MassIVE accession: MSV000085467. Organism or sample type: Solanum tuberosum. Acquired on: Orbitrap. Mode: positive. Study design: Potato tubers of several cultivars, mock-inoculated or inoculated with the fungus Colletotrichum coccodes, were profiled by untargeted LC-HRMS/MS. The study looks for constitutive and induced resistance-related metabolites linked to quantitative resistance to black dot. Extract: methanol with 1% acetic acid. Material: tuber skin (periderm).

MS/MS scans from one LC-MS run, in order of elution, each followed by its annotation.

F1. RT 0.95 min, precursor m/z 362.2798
71.0498 4
85.0289 12 C4H5O2+
91.9701 3
97.0288 3
100.1125 100 C6H14N+
123.0444 23 C7H7O2+
126.1277 5 C8H16N+
145.0494 4
147.0439 52 C9H7O2+
165.0545 17 C7H7N3O2+•
180.0856 3
183.0651 5
362.2799 58 C21H36N3O2+ (precursor)
-> Likely formula C21H35N3O2 ([M+H]+, ion C21H36N3O2+). Likely class: Cinnamic acids and derivatives.
Possible structures for C21H35N3O2 [M+H]+ (probability): CN(C)CCCCN(CCCCN(C)C)C(=O)C=Cc1ccc(O)cc1 (in silico) (23%) | not listed (77%)

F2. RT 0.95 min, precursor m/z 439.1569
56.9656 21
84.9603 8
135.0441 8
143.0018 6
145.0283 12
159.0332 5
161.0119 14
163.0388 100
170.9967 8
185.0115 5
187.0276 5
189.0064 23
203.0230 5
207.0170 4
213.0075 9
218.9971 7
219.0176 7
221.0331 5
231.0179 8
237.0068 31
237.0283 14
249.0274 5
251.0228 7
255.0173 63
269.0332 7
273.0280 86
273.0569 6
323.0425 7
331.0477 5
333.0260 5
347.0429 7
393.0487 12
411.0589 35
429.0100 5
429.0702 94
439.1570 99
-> Unknown.

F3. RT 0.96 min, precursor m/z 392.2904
100.1125 100 C6H14N+
117.0335 4
126.1282 7 C8H16N+
140.0681 4
145.0283 32 C9H5O2+
177.0545 77 C10H9O3+
216.2438 5 C12H30N3+
392.2905 78 C22H38N3O3+ (precursor)
-> Likely formula C22H37N3O3 ([M+H]+, ion C22H38N3O3+).
Possible structures for C22H37N3O3 [M+H]+ (probability): COc1cc(C=CC(=O)N(CCCCN(C)C)CCCCN(C)C)ccc1O (in silico) (21%) | not listed (79%)

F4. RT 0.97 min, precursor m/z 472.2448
70.0661 5 C4H8N+
72.0816 14 C4H10N+
100.0756 3 C5H10NO+
113.0711 5 C5H9N2O+
123.0442 22 C7H7O2+
155.1184 16 C8H15N2O+
155.8334 3
163.0389 11 C9H7O3+
165.0544 15 C9H9O3+
192.1022 6 C11H14NO2+
220.0966 9 C12H14NO3+
222.1126 77 C12H16NO3+
236.1288 5 C13H18NO3+
262.7513 3
288.8671 3
293.1862 3 C16H25N2O3+
310.2127 4 C16H28N3O3+
332.7194 3
444.2523 5 C24H34N3O5+
472.2446 100 C25H34N3O6+ (precursor)
-> Likely formula C25H33N3O6 ([M+H]+, ion C25H34N3O6+).
Possible structures for C25H33N3O6 [M+H]+ (probability): O=C(C=Cc1ccc(O)c(O)c1)NCCCNCCCCNC(=O)CCc1ccc(O)c(O)c1 (49%) | NCCCNCCCCN(C(=O)C=Cc1ccc(O)c(O)c1)C(=O)CCc1ccc(O)c(O)c1 (5%) | O=C1CCc2cc(O)c(O)cc2C(c2ccc(O)c(O)c2)CC(=O)NCCCCNCCCN1 (4%) | not listed (42%)

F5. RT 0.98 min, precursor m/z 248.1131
69.0706 9 C5H9+
71.0136 11 C3H3O2+
86.0971 100 C5H12N+
88.0400 8 C3H6NO2+
89.0240 15 C3H5O3+
132.1019 11 C6H14NO2+
134.0453 9 C4H8NO4+
156.1021 19
202.1074 73 C9H16NO4+
-> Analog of 2-(3-carboxypropanoylamino)-3-methylpentanoic acid (CCC(C)C(NC(=O)CCC(=O)O)C(=O)O); mass difference +15.9949, +O. Ion C10H18NO6+, neutral C10H17NO6. The formula is firmer than the structure.

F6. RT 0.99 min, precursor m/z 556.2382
85.0288 11 C4H5O2+
129.0708 4
131.0492 5 C9H7O+
137.0596 100 C8H9O2+
143.0499 5 C10H7O+
153.0546 6 C8H9O3+
157.0654 5 C11H9O+
160.0516 4
175.0750 72 C11H11O2+
187.0751 63 C12H11O2+
189.0908 18 C12H13O2+
199.0762 5 C13H11O2+
205.0854 15 C12H13O3+
217.0852 20 C13H13O3+
235.0963 15 C13H15O4+
251.1051 4
263.1071 9 C18H15O2+
270.0877 7
271.0950 10
279.1020 9 C18H15O3+
291.1015 27 C19H15O3+
296.1069 6 C21H14NO+
311.1285 20
322.1085 6
323.1275 41
341.1380 77
341.1756 7 C21H25O4+
401.7590 4
422.2779 4
447.8004 5
494.2472 4
503.1906 8 C26H31O10+
-> COc1cc(C(O)C2COC(c3ccc(OC4OC(CO)C(O)C(O)C4O)c(OC)c3)C2CO)ccc1O or a close isomer (C26H34O12, [M+NH4]+).
Possible structures for C26H34O12 [M+NH4]+ (probability): olivil 4-O-glucopyranoside, COc1cc(CC2(O)COC(c3ccc(OC4OC(CO)C(O)C(O)C4O)c(OC)c3)C2CO)ccc1O (8%) | COc1cc(C(O)C2COC(c3ccc(OC4OC(CO)C(O)C(O)C4O)c(OC)c3)C2CO)ccc1O (8%) | Olivil 4'-O-glucoside, COc1cc(C2OCC(O)(Cc3ccc(OC4OC(CO)C(O)C(O)C4O)c(OC)c3)C2CO)ccc1O (6%) | COc1cc2c(cc1O)CC(O)(CO)C(CO)C2c1ccc(OC2OC(CO)C(O)C(O)C2O)c(OC)c1 (5%) | Tanegoside (Not validated), COc1cc(C2OCC(C(OC3OC(CO)C(O)C(O)C3O)c3ccc(O)c(OC)c3)C2CO)ccc1O (4%) | not listed (69%)

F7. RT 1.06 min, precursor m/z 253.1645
56.0564 3
57.0344 46 C3H5O+
57.0705 4 C4H9+
69.0707 100 C5H9+
71.0864 10 C5H11+
75.0448 87 C3H7O2+
87.0446 15 C4H7O2+
87.0810 21 C5H11O+
91.0395 6 C3H7O3+
91.0544 4 C7H7+
91.9635 7
93.0553 89 C3H9O3+
161.1174 36 C8H17O3+
228.9191 5
253.1646 28 C11H25O6+ (precursor)
-> Likely formula C11H24O6 ([M+H]+, ion C11H25O6+).
Possible structures for C11H24O6 [M+H]+ (probability): CC(C)(COCC(O)CO)COCC(O)CO (18%) | 3-[5-(2,3-dihydroxypropoxy)pentoxy]propane-1,2-diol, OCC(O)COCCCCCOCC(O)CO (13%) | 3-[2-(2,3-dihydroxypropoxymethyl)butoxy]propane-1,2-diol, CCC(COCC(O)CO)COCC(O)CO (7%) | not listed (62%)

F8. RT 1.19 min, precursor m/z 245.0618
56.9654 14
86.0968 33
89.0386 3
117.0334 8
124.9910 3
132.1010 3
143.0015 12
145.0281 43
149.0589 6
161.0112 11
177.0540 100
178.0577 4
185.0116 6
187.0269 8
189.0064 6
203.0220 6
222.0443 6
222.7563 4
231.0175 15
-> Not annotated.

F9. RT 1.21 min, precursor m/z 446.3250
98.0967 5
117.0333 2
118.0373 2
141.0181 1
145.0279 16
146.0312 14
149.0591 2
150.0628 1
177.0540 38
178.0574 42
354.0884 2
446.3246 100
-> Unknown.

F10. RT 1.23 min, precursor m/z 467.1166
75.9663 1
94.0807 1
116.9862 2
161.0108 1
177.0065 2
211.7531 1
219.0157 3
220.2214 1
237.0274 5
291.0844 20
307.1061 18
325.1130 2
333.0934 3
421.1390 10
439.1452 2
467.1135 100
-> Unassigned.

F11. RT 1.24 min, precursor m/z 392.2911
55.0638 4
60.0131 4
66.0486 4
100.1127 100 C6H14N+
102.1119 4
126.1285 6 C8H16N+
140.0687 8
145.0283 33 C9H5O2+
149.0230 6 C8H5O3+
177.0548 71 C10H9O3+
184.8690 4
207.0936 5
272.6991 5
303.2329 5 C20H31O2+
392.2914 78 C22H38N3O3+ (precursor)
-> Likely formula C22H37N3O3 ([M+H]+, ion C22H38N3O3+).
Possible structures for C22H37N3O3 [M+H]+ (probability): COc1cc(C=CC(=O)N(CCCCN(C)C)CCCCN(C)C)ccc1O (in silico) (21%) | not listed (79%)

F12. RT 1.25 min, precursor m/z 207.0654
65.0394 3
73.0655 7
91.0548 47 C7H7+ benzyl/tropylium
95.0859 7
119.0493 68 C8H7O+
123.0808 3
132.0213 3
147.0439 61 C9H7O2+ coumaroyl acylium
149.0233 4 C8H5O3+
149.0960 4
157.0392 5
175.0388 100 C10H7O3+
179.0701 5 C10H11O3+
189.1270 4
192.0411 5
207.0648 37 C11H11O4+ (precursor)
-> Sinapic acid, C11H12O5, [M+H-H2O]+, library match (level 2). SMILES C(=Cc1cc(OC)c(O)c(OC)c1)C(=O)O Isomers are not excluded.

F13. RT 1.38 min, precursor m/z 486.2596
72.0816 10 C4H10N+
86.0390 5
91.9689 6
100.0761 6 C5H10NO+
123.0445 8 C7H7O2+
125.0474 7
132.0673 5
145.0286 35 C9H5O2+
163.0393 5 C9H7O3+
165.0547 11 C9H9O3+
175.0391 9 C10H7O3+
177.0549 86 C10H9O3+
207.0647 19 C11H11O4+
222.1129 69 C12H16NO3+
234.1123 9 C13H16NO3+
248.1280 9 C14H18NO3+
293.1858 8 C16H25N2O3+
310.2125 12 C16H28N3O3+
378.4592 4
450.1785 6
479.2081 5
486.2601 100 C26H36N3O6+ (precursor)
-> Likely formula C26H35N3O6 ([M+H]+, ion C26H36N3O6+).
Possible structures for C26H35N3O6 [M+H]+ (probability): COc1cc(C=CC(=O)NCCCCNCCCNC(=O)CCc2ccc(O)c(O)c2)ccc1O (in silico) (17%) | COc1cc(C=CC(=O)NCCCNCCCCNC(=O)CCc2ccc(O)c(O)c2)ccc1O (in silico) (6%) | not listed (77%)

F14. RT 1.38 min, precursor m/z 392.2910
67.0812 5
100.1127 100 C6H14N+
106.0042 6 C4N3O+
145.0284 35 C9H5O2+
150.0275 7
171.1862 6 C10H23N2+
177.0546 72 C10H9O3+
371.0429 8
392.2914 68 C22H38N3O3+ (precursor)
-> Likely formula C22H37N3O3 ([M+H]+, ion C22H38N3O3+).
Possible structures for C22H37N3O3 [M+H]+ (probability): COc1cc(C=CC(=O)N(CCCCN(C)C)CCCCN(C)C)ccc1O (in silico) (21%) | not listed (79%)

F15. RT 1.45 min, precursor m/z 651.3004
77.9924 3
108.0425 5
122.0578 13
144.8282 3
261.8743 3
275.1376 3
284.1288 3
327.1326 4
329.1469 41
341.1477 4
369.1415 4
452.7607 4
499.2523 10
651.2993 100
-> Unassigned.

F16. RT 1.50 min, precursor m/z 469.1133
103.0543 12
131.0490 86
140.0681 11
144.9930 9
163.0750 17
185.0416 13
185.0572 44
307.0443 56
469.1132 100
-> No confident match or formula.

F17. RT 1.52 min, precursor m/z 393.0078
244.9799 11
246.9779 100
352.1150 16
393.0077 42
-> Unknown.

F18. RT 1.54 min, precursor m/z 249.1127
91.0548 3 C7H7+
115.0548 2 C9H7+
117.0703 2 C9H9+
128.0623 4 C10H8+•
129.0703 14 C10H9+
131.0861 15 C10H11+
133.0651 3 C9H9O+
141.0707 5 C11H9+
143.0858 3 C11H11+
144.0575 4 C10H8O+•
145.0651 5 C10H9O+
146.0730 2
147.0445 2 C9H7O2+
153.0702 2 C12H9+
157.0652 9 C11H9O+
159.0808 26 C11H11O+
161.0602 2 C10H9O2+
161.0961 8 C11H13O+
169.0768 2
170.0728 5 C12H10O+•
171.0808 7 C12H11O+
172.0519 2
173.0602 3 C11H9O2+
174.0683 2
175.0757 3 C11H11O2+
187.0758 22 C12H11O2+
189.0551 2 C11H9O3+
189.0913 9 C12H13O2+
199.0759 4 C13H11O2+
203.0709 2 C12H11O3+
204.0785 11 C12H12O3+•
216.0791 4 C13H12O3+•
219.1022 2 C13H15O3+
221.1170 3 C13H17O3+
231.1021 8 C14H15O3+
249.1126 100 C14H17O4+ (precursor)
-> Composition C14H17O4+; not identified further.
